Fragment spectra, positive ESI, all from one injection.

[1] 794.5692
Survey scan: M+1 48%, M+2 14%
strong (50-100%): 184.0733 [C5H15NO4P+]
weak (0-10%): 86.0962	124.9995	794.5684 [C45H81NO8P+ precursor]
Annotation: Ion C45H81NO8P+, likely [M+H]+ of C45H80NO8P; structure open. Likely class: Glycerophospholipids. Estimated probability 1.00. Retention 585 s. Collision energy 30.

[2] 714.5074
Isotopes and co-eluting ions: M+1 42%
strong (50-100%): 573.4873 [C37H65O4+]
medium (10-50%): 81.0699 [C6H9+]	95.0855 [C7H11+]	574.4993
weak (0-10%): 83.0851 [C6H11+]	93.0700 [C7H9+]	97.1011 [C7H13+]	109.1015 [C8H13+]	121.1010 [C9H13+]	123.1171	135.1173 [C10H15+]	137.1329	163.1494	164.8564	223.0763	237.2219 [C16H29O+]	388.1425
Annotation: Fragments are those of a phosphatidylethanolamine. Mass fits PE 34:3, C39H72NO8P, as [M+H]+. Retention 585 s. Collision energy 30.

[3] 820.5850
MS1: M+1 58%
strong (50-100%): 184.0734 [C5H15NO4P+]
weak (0-10%): 86.0963	124.9996	185.0763	820.5821 [C47H83NO8P+ precursor]
Annotation: Ion C47H83NO8P+, likely [M+H]+ of C47H82NO8P; structure open. Likely class: Glycerophospholipids. Estimated probability 0.96. Retention 588 s. Collision energy 30.

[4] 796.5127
strong (50-100%): 184.0732 [C5H15NO4P+]
medium (10-50%): 185.0766
weak (0-10%): 86.0962	124.9997	186.0776	672.5018
Annotation: Composition C43H75NO10P+; not identified further. Likely class: Glycerophospholipids. Estimated probability 0.98. Retention 594 s. Collision energy 30.
Possible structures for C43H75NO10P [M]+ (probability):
- 6% CCCc1cc(C)c(CCCCCCCCC(=O)OCC(COP(=O)(O)OCC[N+](C)(C)C)OC(=O)CCCCCCCCc2oc(CCC)c(C)c2C)o1 (in silico)
- 5% CCCc1cc(C)c(CCCCCCCCC(=O)OC(COC(=O)CCCCCCCCc2oc(CCC)c(C)c2C)COP(=O)(O)OCC[N+](C)(C)C)o1 (in silico)
- 89% other

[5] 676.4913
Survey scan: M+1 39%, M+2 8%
strong (50-100%): 535.4725 [C34H63O4+]
weak (0-10%): 81.0700	83.0856	85.1010	95.0855 [C7H11+]	97.1008	109.1013	111.1169 [C8H15+]	121.1012	123.1167 [C9H15+]	131.1468	237.2220	280.2613	535.3676	536.4781	619.7972
Annotation: [M+H]+ of PE 31:1, C36H70NO8P (rule-based lipid annotation). Retention 594 s. Collision energy 30.

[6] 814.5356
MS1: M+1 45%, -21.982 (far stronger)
strong (50-100%): 184.0731	814.5376 [C45H78NNaO8P+ precursor]
medium (10-50%): 192.0395 [C4H12NNaO4P+]	206.0827
Annotation: Composition C45H78NNaO8P+; not identified further. Likely class: Glycerophospholipids. Another ion of the same compound would help confirm this. Estimated probability 0.98. Retention 596 s. Collision energy 30.

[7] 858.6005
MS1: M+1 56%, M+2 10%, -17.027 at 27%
strong (50-100%): 184.0732 [C5H15NO4P+]
weak (0-10%): 184.0522	188.8032	229.8783	483.4248
Annotation: Lipid: PC 42:8 (C50H84NO8P, [M+H]+). Retention 598 s. Collision energy 30.

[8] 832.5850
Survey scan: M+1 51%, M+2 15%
strong (50-100%): 184.0733 [C5H15NO4P+]
weak (0-10%): 124.9996	185.0764	832.5849 [C48H83NO8P+ precursor]
Annotation: Ion C48H83NO8P+, likely [M+H]+ of C48H82NO8P; structure open. Likely class: Glycerophospholipids. Estimated probability 0.99. Retention 599 s. Collision energy 30.

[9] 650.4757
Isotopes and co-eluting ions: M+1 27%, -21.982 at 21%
strong (50-100%): 509.4561 [C32H61O4+]
medium (10-50%): 118.9296	134.1673	241.9816	296.0244
Annotation: Level 3: PE 29:0 | C34H68NO8P | [M+H]+. Retention 600 s. Collision energy 30.

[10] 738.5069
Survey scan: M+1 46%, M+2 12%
strong (50-100%): 313.2735 [C19H37O3+]	597.4875 [C39H65O4+]
medium (10-50%): 81.0698 [C6H9+]	95.0854 [C7H11+]	598.4905
weak (0-10%): 91.0540 [C7H7+]	93.0696 [C7H9+]	105.0697 [C8H9+]	109.1008 [C8H13+]	117.0696 [C9H9+]	119.0853 [C9H11+]	121.1009 [C9H13+]	131.0853 [C10H11+]	145.1009 [C11H13+]	159.1167 [C12H15+]	201.1638 [C15H21+]	239.2367 [C16H31O+]	328.2632 [C22H34NO+]
Annotation: PE 36:5, C41H72NO8P, [M+H]+; phosphatidylethanolamine by its class-specific fragments. Retention 600 s. Collision energy 30.

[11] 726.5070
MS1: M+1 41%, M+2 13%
strong (50-100%): 585.4877 [C38H65O4+]
medium (10-50%): 95.0852 [C7H11+]	119.0851 [C9H11+]	325.2732 [C20H37O3+]	327.2889 [C20H39O3+]	586.4894
weak (0-10%): 79.0543 [C6H7+]	81.0697 [C6H9+]	91.0539 [C7H7+]	93.0697 [C7H9+]	97.1012 [C7H13+]	105.0700 [C8H9+]	107.0852 [C8H11+]	109.1012 [C8H13+]	121.1011 [C9H13+]	133.1014 [C10H13+]	161.1325 [C12H17+]	299.2578 [C18H35O3+]
Annotation: Fragments are those of a phosphatidylethanolamine. Mass fits PE 35:4, C40H72NO8P, as [M+H]+. Sum composition; the individual chains are not resolved. Retention 600 s. Collision energy 30.

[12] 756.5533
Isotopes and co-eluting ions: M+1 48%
strong (50-100%): 184.0734 [C5H15NO4P+]
weak (0-10%): 86.0963	124.9996	185.0764	756.5536 [C42H79NO8P+ precursor]
Annotation: Ion C42H79NO8P+, likely [M+H]+ of C42H78NO8P; structure open. Likely class: Glycerophospholipids. Estimated probability 0.98. Retention 603 s. Collision energy 30.

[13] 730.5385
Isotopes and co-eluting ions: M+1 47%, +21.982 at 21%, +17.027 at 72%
strong (50-100%): 561.4872 [C36H65O4+]
medium (10-50%): 95.0853 [C7H11+]	170.0575 [C4H13NO4P+]	562.4932
weak (0-10%): 81.0698 [C6H9+]	83.0855	85.1012	97.1006 [C7H13+]	109.1013 [C8H13+]	111.1165 [C8H15+]	121.1019	123.1173 [C9H15+]	137.1327 [C10H17+]	151.1474	184.0734 [C5H15NO4P+]	263.2376	601.5239
Annotation: Ion C40H77NO8P+, likely [M+H]+ of C40H76NO8P; structure open. Likely class: Glycerophospholipids. Estimated probability 0.98. Retention 605 s. Collision energy 30.
Possible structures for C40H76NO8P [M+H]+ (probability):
- 29% PE-NMe2(18:2(9Z,12Z)/15:0), CCCCCC=CCC=CCCCCCCCC(=O)OCC(COP(=O)(O)OCCN(C)C)OC(=O)CCCCCCCCCCCCCC
- 27% PE-NMe2(15:0/18:2(9Z,12Z)), CCCCCC=CCC=CCCCCCCCC(=O)OC(COC(=O)CCCCCCCCCCCCCC)COP(=O)(O)OCCN(C)C
- 44% other

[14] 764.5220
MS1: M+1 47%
strong (50-100%): 339.2891 [C21H39O3+]	623.5030 [C41H67O4+]
medium (10-50%): 81.0698 [C6H9+]	95.0853 [C7H11+]	109.1009 [C8H13+]	121.1008 [C9H13+]	131.0853 [C10H11+]	624.5067
weak (0-10%): 83.0854 [C6H11+]	91.0540 [C7H7+]	93.0697 [C7H9+]	97.1009 [C7H13+]	107.0852 [C8H11+]	117.0696 [C9H9+]	119.0852 [C9H11+]	135.1167 [C10H15+]	265.2520 [C18H33O+]	328.2631 [C22H34NO+]
Annotation: PE 38:6, C43H74NO8P, [M+H]+; phosphatidylethanolamine by its class-specific fragments. Retention 608 s. Collision energy 30.

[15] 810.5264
strong (50-100%): 184.0733 [C5H15NO4P+]
medium (10-50%): 185.0766
weak (0-10%): 86.0963 [C5H12N+]	124.9996	186.0777
Annotation: Composition C44H77NO10P+; not identified further. Likely class: Glycerophospholipids. Estimated probability 1.00. Retention 613 s. Collision energy 30.
Possible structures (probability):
- 10% CCCCCCCCCCCCCCCC(=O)OCC(COP(=O)([O-])OCC[N+](C)(C)C)OC(=O)CCCC=CCC1C=CC(=O)C1=CC1OC1CCCCC as [M+H]+
- 9% CCCCCC(=O)C=CC=CCCCCCCCC(=O)OCC(COP(=O)(O)OCC[N+](C)(C)C)OC(=O)CCCCCCCCc1oc(CCC)c(C)c1C as [M+H]+
- 7% CCC=CCC(O)C=CC=CCCCCCCCC(=O)OC(COC(=O)CCCCCCCCc1oc(CCC)c(C)c1C)COP(=O)(O)OCC[N+](C)(C)C as [M+H]+
- 7% CCC=CCC=CC=CC(O)CCCCCCCC(=O)OC(COC(=O)CCCCCCCCc1oc(CCC)c(C)c1C)COP(=O)(O)OCC[N+](C)(C)C as [M+H]+
- 7% CCCCCC=CC=CC(=O)CCCCCCCC(=O)OCC(COP(=O)(O)OCC[N+](C)(C)C)OC(=O)CCCCCCCCc1oc(CCC)c(C)c1C as [M+H]+
- 60% other

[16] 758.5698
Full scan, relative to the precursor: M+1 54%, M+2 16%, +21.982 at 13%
strong (50-100%): 184.0731 [C5H15NO4P+]
weak (0-10%): 86.0964	125.0000	146.9811	185.0760	634.4858	758.5702 [C42H81NO8P+ precursor]
Annotation: Lipid: PC 34:2 (C42H80NO8P, [M+H]+). Retention 616 s. Collision energy 30.

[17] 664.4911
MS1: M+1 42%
strong (50-100%): 523.4713 [C33H63O4+]
weak (0-10%): 81.0699 [C6H9+]	83.0854	85.1005	95.0855 [C7H11+]	97.1010	109.1016	111.1167 [C8H15+]	184.8159	268.2626	272.7520	299.2580	407.6720	427.7299	496.2661	524.4752	552.3294
Annotation: [M+H]+ of PE 30:0, C35H70NO8P (rule-based lipid annotation). Retention 619 s. Collision energy 30.

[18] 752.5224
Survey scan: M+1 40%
strong (50-100%): 611.5034 [C40H67O4+]
medium (10-50%): 95.0853 [C7H11+]	612.5051
weak (0-10%): 81.0698 [C6H9+]	83.0854	91.0541 [C7H7+]	93.0698 [C7H9+]	105.0696	107.0852 [C8H11+]	109.1012 [C8H13+]	119.0849 [C9H11+]	121.1011 [C9H13+]	133.1012 [C10H13+]	135.1166 [C10H15+]	149.1331 [C11H17+]	161.1328 [C12H17+]	294.2796	330.2792 [C22H36NO+]
Annotation: Level 3: PE 37:5 | C42H74NO8P | [M+H]+. Only the total of carbons and double bonds is known. Retention 620 s. Collision energy 30.

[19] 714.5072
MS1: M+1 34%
strong (50-100%): 573.4877 [C37H65O4+]
medium (10-50%): 95.0856 [C7H11+]	574.4917
weak (0-10%): 81.0700 [C6H9+]	83.0856 [C6H11+]	85.1009	93.0698 [C7H9+]	97.1015	107.0854 [C8H11+]	109.1014 [C8H13+]	121.1014 [C9H13+]	135.1167	139.1462	149.1327	157.1887	239.2364 [C16H31O+]	261.2224	313.2759
Annotation: [M+H]+ of PE 34:3, C39H72NO8P (rule-based lipid annotation). Retention 620 s. Collision energy 30.

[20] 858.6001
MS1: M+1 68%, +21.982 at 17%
strong (50-100%): 184.0731 [C5H15NO4P+]
weak (0-10%): 110.0753	124.9995	180.0217	214.0301	258.9058
Annotation: phosphatidylcholine; PC 42:8; C50H84NO8P; [M+H]+. Retention 622 s. Collision energy 30.

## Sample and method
Species: Caenorhabditis elegans
Acquired on: Thermo Orbitrap ID-X Tribrid
This injection: medium: NGM plates with OP50, 51 mM NaCl; method: positive mode lipidomics, C18; genotype: wild type; time: day 1 adult; material: whole worms (day 1 adults); sample source: C.Elegans tissue
Study: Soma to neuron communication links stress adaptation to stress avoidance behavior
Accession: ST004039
